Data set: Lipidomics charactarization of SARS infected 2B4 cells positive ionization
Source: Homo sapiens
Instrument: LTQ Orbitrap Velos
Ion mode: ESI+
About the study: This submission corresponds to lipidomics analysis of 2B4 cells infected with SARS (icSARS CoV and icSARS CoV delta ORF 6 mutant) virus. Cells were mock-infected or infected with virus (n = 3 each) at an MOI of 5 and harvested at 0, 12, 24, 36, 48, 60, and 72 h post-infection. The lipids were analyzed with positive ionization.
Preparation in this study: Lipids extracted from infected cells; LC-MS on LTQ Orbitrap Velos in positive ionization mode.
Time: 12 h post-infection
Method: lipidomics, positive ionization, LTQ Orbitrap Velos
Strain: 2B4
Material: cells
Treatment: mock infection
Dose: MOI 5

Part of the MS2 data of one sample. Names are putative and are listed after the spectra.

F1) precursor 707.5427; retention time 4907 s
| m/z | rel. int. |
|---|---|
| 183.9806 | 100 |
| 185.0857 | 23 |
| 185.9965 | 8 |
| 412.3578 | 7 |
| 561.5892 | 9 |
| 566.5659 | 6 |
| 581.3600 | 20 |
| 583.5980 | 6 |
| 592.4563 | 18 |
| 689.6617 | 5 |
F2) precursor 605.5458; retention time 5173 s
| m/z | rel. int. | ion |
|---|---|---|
| 95.0851 | 57 | C7H11+ |
| 97.1007 | 33 | C7H13+ |
| 109.1006 | 39 | C8H13+ |
| 111.1161 | 19 | C8H15+ |
| 121.1004 | 23 | C9H13+ |
| 123.1162 | 25 | C9H15+ |
| 135.1160 | 24 | C10H15+ |
| 149.1314 | 11 | C11H17+ |
| 265.2510 | 18 | C18H33O+ |
| 605.5460 | 100 | precursor |
F3) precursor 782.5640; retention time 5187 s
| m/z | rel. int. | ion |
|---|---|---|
| 146.9809 | 26 | C2H5NaO4P+ |
| 184.0722 | 100 |  |
| 577.5159 | 11 |  |
| 599.4975 | 18 |  |
| 723.4847 | 3 |  |
F4) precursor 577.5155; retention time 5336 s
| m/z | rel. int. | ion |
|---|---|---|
| 95.0851 | 77 | C7H11+ |
| 97.1008 | 34 | C7H13+ |
| 109.1006 | 45 | C8H13+ |
| 121.1005 | 24 | C9H13+ |
| 123.1162 | 27 | C9H15+ |
| 135.1160 | 25 | C10H15+ |
| 137.1318 | 13 | C10H17+ |
| 247.2392 | 13 | C18H31+ |
| 265.2512 | 25 | C18H33O+ |
| 577.5152 | 100 | precursor |

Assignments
F1 (707.5427): No annotation.
F2 (605.5458): Likely formula C39H74O5 ([M+H-H2O]+, ion C39H73O4+). Class: Glycerolipids.
F3 (782.5640): Ion formula C42H82NNaO8P+; adduct and structure open.
F4 (577.5155): Level 4: C37H69O4+.
